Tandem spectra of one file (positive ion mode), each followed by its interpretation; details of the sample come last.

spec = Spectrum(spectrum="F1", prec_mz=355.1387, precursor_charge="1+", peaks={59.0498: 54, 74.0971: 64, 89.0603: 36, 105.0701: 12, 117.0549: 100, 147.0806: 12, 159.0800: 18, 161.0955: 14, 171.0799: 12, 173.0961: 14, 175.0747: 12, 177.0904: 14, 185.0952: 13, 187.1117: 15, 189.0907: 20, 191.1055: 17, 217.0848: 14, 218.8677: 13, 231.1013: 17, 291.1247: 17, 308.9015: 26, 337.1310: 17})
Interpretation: Composition C17H23O8+; not identified further. This ion alone may not settle the call. tR 3.3 min.
Annotated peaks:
231.1013: C14H15O3+ loss of C3H8O5
189.0907: C12H13O2+ loss of C5H10O6
187.1117: C13H15O+ loss of C4H8O7
173.0961: C12H13O+ loss of C5H10O7
171.0799: C12H11O+ loss of C5H12O7
161.0955: C11H13O+ loss of C6H10O7
159.0800: C11H11O+ loss of C6H12O7
147.0806: C10H11O+
117.0549: C5H9O3+
105.0701: C8H9+
89.0603: C4H9O2+
59.0498: C3H7O+

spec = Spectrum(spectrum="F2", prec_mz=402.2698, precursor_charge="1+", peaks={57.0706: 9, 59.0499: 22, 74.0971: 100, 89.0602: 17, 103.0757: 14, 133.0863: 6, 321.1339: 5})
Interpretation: Composition C17H40NO9+; not identified further. Likely class: Organooxygen compounds. tR 3.5 min.
Annotated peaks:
133.0863: C6H13O3+
103.0757: C5H11O2+
89.0602: C4H9O2+
59.0499: C3H7O+
57.0706: C4H9+

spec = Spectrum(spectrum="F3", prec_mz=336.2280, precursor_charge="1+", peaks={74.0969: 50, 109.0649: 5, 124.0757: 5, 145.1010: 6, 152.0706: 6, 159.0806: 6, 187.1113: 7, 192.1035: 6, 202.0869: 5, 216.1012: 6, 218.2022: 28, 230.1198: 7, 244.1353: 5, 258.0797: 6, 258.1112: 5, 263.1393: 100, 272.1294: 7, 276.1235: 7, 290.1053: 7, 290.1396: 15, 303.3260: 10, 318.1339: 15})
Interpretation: Composition C18H30N3O3+; not identified further. This ion alone may not settle the call. tR 3.8 min.
Annotated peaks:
263.1393: C14H19N2O3+ loss of C4H11N
187.1113: C13H15O+ loss of C5H15N3O2
159.0806: C11H11O+ loss of C7H19N3O2
152.0706: C8H10NO2+ loss of C10H20N2O
145.1010: C11H13+ loss of C7H17N3O3
124.0757: C7H10NO+
109.0649: C7H9O+
74.0969: C4H12N+

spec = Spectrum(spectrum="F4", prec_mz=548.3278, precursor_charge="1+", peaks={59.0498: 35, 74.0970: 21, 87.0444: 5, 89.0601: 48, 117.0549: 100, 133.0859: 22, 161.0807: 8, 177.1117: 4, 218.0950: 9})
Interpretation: Composition C23H50NO13+; not identified further. Likely class: Carboxylic acids and derivatives. tR 4.2 min.
Annotated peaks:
177.1117: C8H17O4+
161.0807: C7H13O4+
133.0859: C6H13O3+
117.0549: C5H9O3+
89.0601: C4H9O2+
87.0444: C4H7O2+
59.0498: C3H7O+

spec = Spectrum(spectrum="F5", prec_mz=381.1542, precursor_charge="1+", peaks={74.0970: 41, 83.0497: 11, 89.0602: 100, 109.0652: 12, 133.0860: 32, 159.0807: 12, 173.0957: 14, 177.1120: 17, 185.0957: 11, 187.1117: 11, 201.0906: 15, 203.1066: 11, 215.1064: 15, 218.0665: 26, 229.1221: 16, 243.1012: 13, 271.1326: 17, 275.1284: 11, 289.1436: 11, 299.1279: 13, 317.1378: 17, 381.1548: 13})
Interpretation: C19H25O8+; most likely C19H24O8 as [M+H]+. No structure assigned. tR 4.3 min.
Annotated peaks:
381.1548: C19H25O8+ precursor
299.1279: C18H19O4+ loss of CH6O4
289.1436: C17H21O4+ loss of C2H4O4
275.1284: C16H19O4+ loss of C3H6O4
271.1326: C17H19O3+ loss of C2H6O5
243.1012: C15H15O3+ loss of C4H10O5
229.1221: C15H17O2+ loss of C4H8O6
215.1064: C14H15O2+ loss of C5H10O6
203.1066: C13H15O2+ loss of C6H10O6
201.0906: C13H13O2+ loss of C6H12O6
187.1117: C13H15O+ loss of C6H10O7
185.0957: C13H13O+ loss of C6H12O7
177.1120: C8H17O4+
173.0957: C12H13O+
159.0807: C11H11O+
133.0860: C6H13O3+
109.0652: C7H9O+
89.0602: C4H9O2+
83.0497: C5H7O+

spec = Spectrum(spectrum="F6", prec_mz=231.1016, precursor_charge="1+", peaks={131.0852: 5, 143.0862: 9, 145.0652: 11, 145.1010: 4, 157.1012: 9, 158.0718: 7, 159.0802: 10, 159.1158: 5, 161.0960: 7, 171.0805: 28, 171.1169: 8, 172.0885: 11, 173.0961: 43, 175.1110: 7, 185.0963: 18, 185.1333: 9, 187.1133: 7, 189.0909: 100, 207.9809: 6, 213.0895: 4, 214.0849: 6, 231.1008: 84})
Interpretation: Composition C14H15O3+; not identified further. tR 5.1 min.
Annotated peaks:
231.1008: C14H15O3+ precursor
189.0909: C12H13O2+ loss of C2H2O
185.0963: C13H13O+ loss of CH2O2
173.0961: C12H13O+ loss of C2H2O2
172.0885: C12H12O+•
171.0805: C12H11O+ loss of C2H4O2
161.0960: C11H13O+ loss of C3H2O2
159.0802: C11H11O+ loss of C3H4O2
157.1012: C12H13+ loss of C2H2O3
145.1010: C11H13+ loss of C3H2O3
145.0652: C10H9O+ loss of C4H6O2
143.0862: C11H11+ loss of C3H4O3
131.0852: C10H11+ loss of C4H4O3

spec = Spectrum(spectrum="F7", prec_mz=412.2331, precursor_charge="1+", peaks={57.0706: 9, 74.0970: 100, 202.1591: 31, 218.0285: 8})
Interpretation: Unknown. tR 5.4 min.

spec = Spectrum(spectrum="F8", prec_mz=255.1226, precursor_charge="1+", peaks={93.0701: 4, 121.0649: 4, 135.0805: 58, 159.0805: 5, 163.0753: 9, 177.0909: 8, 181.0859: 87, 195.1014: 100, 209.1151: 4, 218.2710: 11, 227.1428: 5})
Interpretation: C13H19O5+; most likely C13H18O5 as [M+H]+. No structure assigned. tR 5.7 min.
Annotated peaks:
195.1014: C11H15O3+ loss of C2H4O2
181.0859: C10H13O3+ loss of C3H6O2
177.0909: C11H13O2+ loss of C2H6O3
163.0753: C10H11O2+ loss of C3H8O3
159.0805: C11H11O+ loss of C2H8O4
135.0805: C9H11O+ loss of C4H8O4
121.0649: C8H9O+ loss of C5H10O4
93.0701: C7H9+ loss of C6H10O5

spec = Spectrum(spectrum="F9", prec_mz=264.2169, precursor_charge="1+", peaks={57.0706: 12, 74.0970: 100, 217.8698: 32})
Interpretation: Composition C13H30NO4+; not identified further. tR 6.0 min.
Annotated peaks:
74.0970: C4H12N+ loss of C9H18O4
57.0706: C4H9+
Chance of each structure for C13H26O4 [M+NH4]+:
decyl 2,3-dihydroxypropanoate, CCCCCCCCCCOC(=O)C(O)CO, p=0.07
8-methylnonyl 2,3-dihydroxypropanoate, CC(C)CCCCCCCOC(=O)C(O)CO, p=0.03
other, p=0.90

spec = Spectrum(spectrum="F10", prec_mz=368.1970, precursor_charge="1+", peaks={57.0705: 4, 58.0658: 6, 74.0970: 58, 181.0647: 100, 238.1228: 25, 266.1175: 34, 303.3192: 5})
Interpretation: Tentative composition C21H26N3O3+. tR 6.1 min.
Annotated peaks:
266.1175: C17H16NO2+ loss of C4H10N2O
238.1228: C16H16NO+ loss of C5H10N2O2
181.0647: C13H9O+ loss of C8H17N3O2
74.0970: C4H12N+
58.0658: C3H8N+
57.0705: C4H9+

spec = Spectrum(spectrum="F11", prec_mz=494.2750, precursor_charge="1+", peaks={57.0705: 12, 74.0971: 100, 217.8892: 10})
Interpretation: C26H40NO8+; most likely C13H18O4 as [2M+NH4]+. No structure assigned. This ion alone may not settle the call. tR 6.8 min.
Annotated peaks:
74.0971: C4H12N+
57.0705: C4H9+

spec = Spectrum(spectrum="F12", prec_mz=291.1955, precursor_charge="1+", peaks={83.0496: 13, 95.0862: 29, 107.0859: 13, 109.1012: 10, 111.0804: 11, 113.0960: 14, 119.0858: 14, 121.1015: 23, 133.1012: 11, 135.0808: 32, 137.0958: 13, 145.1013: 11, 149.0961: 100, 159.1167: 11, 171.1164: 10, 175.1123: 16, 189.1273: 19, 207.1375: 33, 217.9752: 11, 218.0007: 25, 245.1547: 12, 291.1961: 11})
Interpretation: Composition C18H27O3+; not identified further. tR 7.0 min.
Annotated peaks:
291.1961: C18H27O3+ precursor
245.1547: C16H21O2+ loss of C2H6O
207.1375: C13H19O2+ loss of C5H8O
189.1273: C13H17O+ loss of C5H10O2
175.1123: C12H15O+ loss of C6H12O2
171.1164: C13H15+ loss of C5H12O3
159.1167: C12H15+ loss of C6H12O3
149.0961: C10H13O+ loss of C8H14O2
145.1013: C11H13+ loss of C7H14O3
137.0958: C9H13O+ loss of C9H14O2
135.0808: C9H11O+ loss of C9H16O2
133.1012: C10H13+ loss of C8H14O3
121.1015: C9H13+ loss of C9H14O3
119.0858: C9H11+ loss of C9H16O3
113.0960: C7H13O+ loss of C11H14O2
111.0804: C7H11O+ loss of C11H16O2
109.1012: C8H13+ loss of C10H14O3
107.0859: C8H11+ loss of C10H16O3
95.0862: C7H11+ loss of C11H16O3
83.0496: C5H7O+

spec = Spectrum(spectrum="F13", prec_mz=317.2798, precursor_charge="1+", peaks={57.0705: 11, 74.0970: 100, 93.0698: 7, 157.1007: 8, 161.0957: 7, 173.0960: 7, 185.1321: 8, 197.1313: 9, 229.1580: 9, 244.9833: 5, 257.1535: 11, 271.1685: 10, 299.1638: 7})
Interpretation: Composition C17H37N2O3+; not identified further. This ion alone may not settle the call. tR 7.6 min.
Annotated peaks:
161.0957: C11H13O+ loss of C6H24N2O2
157.1007: C12H13+ loss of C5H24N2O3
93.0698: C7H9+
74.0970: C4H12N+
57.0705: C4H9+

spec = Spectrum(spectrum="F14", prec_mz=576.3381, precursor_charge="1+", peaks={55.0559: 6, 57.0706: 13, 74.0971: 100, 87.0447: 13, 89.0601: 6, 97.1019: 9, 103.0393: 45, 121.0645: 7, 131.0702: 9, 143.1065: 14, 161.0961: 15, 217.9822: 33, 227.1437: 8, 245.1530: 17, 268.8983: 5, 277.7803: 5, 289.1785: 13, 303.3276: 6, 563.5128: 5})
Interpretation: Composition C28H50NO11+; not identified further. tR 7.8 min.
Annotated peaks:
227.1437: C16H19O+
161.0961: C11H13O+
143.1065: C8H15O2+
131.0702: C6H11O3+
121.0645: C8H9O+
103.0393: C4H7O3+
97.1019: C7H13+
89.0601: C4H9O2+
87.0447: C4H7O2+
57.0706: C4H9+

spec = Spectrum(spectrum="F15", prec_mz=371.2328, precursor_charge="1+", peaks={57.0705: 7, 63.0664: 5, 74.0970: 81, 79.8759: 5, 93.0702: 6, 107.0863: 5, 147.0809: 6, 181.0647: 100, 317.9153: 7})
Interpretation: Tentative composition C22H31N2O3+. tR 8.1 min.
Annotated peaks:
181.0647: C13H9O+ loss of C9H22N2O2
147.0809: C10H11O+
107.0863: C8H11+
93.0702: C7H9+
74.0970: C4H12N+
57.0705: C4H9+

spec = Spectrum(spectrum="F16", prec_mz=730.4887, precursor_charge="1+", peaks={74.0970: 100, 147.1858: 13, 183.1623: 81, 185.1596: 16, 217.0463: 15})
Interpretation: Not annotated. tR 8.1 min.

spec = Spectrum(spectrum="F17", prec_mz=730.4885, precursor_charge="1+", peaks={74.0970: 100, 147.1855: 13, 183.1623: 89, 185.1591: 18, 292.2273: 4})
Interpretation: Unassigned. tR 8.4 min.

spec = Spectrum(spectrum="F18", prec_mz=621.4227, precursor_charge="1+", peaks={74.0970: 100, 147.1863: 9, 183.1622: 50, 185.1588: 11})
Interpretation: Unknown. tR 9.8 min.

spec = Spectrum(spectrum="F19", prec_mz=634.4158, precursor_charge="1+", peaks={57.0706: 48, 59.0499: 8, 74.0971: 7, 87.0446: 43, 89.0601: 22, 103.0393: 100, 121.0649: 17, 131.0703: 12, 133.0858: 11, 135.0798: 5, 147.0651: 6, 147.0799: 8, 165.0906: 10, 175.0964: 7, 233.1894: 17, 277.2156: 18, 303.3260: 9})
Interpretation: C32H60NO11+; most likely C32H56O11 as [M+NH4]+. No structure assigned. Likely class: Benzene and substituted derivatives. tR 10.0 min.
Annotated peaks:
175.0964: C8H15O4+
165.0906: C10H13O2+
147.0799: C10H11O+
147.0651: C6H11O4+
135.0798: C9H11O+
133.0858: C6H13O3+
131.0703: C6H11O3+
121.0649: C8H9O+
103.0393: C4H7O3+
89.0601: C4H9O2+
87.0446: C4H7O2+
59.0499: C3H7O+
57.0706: C4H9+
Chance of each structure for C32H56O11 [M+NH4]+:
CC(C)(C)CC(C)(C)c1ccc(OCCOCCOCCOCCOCCOCCOCCOCCOCC(=O)O)cc1 (in silico), p=0.09
CCCCCCCCc1ccccc1OCCOCCOCCOCCOCCOCCOCCOCCOCC(=O)O, p=0.06
CCCCCCCCc1ccc(OCCOCCOCCOCCOCCOCCOCCOCCOCC(=O)O)cc1, p=0.03
other, p=0.82

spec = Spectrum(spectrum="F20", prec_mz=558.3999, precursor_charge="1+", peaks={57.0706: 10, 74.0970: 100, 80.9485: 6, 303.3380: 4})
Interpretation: Composition C30H56NO8+; not identified further. This ion alone may not settle the call. tR 10.1 min.
Annotated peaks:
74.0970: C4H12N+
57.0706: C4H9+

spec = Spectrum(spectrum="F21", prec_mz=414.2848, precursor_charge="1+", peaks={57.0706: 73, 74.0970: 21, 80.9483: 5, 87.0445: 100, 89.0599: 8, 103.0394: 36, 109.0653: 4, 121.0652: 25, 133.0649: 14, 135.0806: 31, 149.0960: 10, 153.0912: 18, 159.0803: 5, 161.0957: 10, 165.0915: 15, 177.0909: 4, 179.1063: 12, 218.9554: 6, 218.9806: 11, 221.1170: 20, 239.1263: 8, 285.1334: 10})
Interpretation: Composition C22H40NO6+; not identified further. tR 10.1 min.
Annotated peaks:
285.1334: C14H21O6+ loss of C8H19N
221.1170: C13H17O3+ loss of C9H23NO3
179.1063: C11H15O2+
177.0909: C11H13O2+
165.0915: C10H13O2+
161.0957: C11H13O+
159.0803: C11H11O+
153.0912: C9H13O2+
149.0960: C10H13O+
135.0806: C9H11O+
133.0649: C9H9O+
121.0652: C8H9O+
109.0653: C7H9O+
103.0394: C4H7O3+
87.0445: C4H7O2+
57.0706: C4H9+

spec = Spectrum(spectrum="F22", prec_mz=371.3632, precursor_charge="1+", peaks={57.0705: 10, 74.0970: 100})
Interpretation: Composition C22H47N2O2+; not identified further. tR 10.2 min.
Annotated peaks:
74.0970: C4H12N+
57.0705: C4H9+

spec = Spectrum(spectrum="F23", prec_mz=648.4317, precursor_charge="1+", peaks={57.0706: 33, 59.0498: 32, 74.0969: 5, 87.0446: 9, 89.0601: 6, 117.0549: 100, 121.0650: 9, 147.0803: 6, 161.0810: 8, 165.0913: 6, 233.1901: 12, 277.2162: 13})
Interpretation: C33H62NO11+; most likely C33H58O11 as [M+NH4]+. No structure assigned. Likely class: Benzene and substituted derivatives. tR 10.3 min.
Annotated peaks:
277.2162: C18H29O2+
233.1901: C16H25O+
165.0913: C10H13O2+
161.0810: C7H13O4+
147.0803: C10H11O+
121.0650: C8H9O+
117.0549: C5H9O3+
89.0601: C4H9O2+
87.0446: C4H7O2+
59.0498: C3H7O+
57.0706: C4H9+
Chance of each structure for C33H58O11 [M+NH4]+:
COC(=O)COCCOCCOCCOCCOCCOCCOCCOCCOc1ccc(C(C)(C)CC(C)(C)C)cc1 (in silico), p=0.19
CCCCCCCCc1ccc(OCCOCCOCCOCCOCCOCCOCCOCCOCC(=O)OC)cc1, p=0.04
other, p=0.77

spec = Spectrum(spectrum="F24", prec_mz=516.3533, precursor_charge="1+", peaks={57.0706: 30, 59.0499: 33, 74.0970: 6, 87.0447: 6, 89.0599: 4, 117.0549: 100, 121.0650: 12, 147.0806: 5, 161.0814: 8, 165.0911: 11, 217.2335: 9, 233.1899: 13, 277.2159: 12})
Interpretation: C27H50NO8+; most likely C27H46O8 as [M+NH4]+. No structure assigned. Likely class: Benzene and substituted derivatives. tR 10.4 min.
Annotated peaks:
277.2159: C18H29O2+
233.1899: C16H25O+
165.0911: C10H13O2+
161.0814: C7H13O4+
147.0806: C10H11O+
121.0650: C8H9O+
117.0549: C5H9O3+
87.0447: C4H7O2+
59.0499: C3H7O+
57.0706: C4H9+
Chance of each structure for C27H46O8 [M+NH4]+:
COC(=O)COCCOCCOCCOCCOCCOc1ccc(C(C)(C)CC(C)(C)C)cc1 (in silico), p=0.11
other, p=0.89

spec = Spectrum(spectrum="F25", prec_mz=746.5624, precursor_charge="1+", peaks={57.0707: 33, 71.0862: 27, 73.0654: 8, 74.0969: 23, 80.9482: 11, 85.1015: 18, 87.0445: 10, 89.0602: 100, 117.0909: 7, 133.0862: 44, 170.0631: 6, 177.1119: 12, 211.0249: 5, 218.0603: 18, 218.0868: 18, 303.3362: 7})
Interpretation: Composition C37H80NO13+; not identified further. Likely class: Organooxygen compounds. tR 10.6 min.
Annotated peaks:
211.0249: C9H7O6+
177.1119: C8H17O4+
133.0862: C6H13O3+
117.0909: C6H13O2+
89.0602: C4H9O2+
87.0445: C4H7O2+
85.1015: C6H13+
73.0654: C4H9O+
71.0862: C5H11+
57.0707: C4H9+

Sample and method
Source given for the study: environmental samples
Mass spectrometer: Q Exactive
Preparation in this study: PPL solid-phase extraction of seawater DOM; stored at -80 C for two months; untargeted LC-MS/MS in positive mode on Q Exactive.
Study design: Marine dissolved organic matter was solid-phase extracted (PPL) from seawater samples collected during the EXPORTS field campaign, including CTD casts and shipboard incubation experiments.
Method: LC-MS/MS positive mode, Q Exactive
Material: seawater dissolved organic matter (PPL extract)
Setting: shipboard incubation experiment
Study: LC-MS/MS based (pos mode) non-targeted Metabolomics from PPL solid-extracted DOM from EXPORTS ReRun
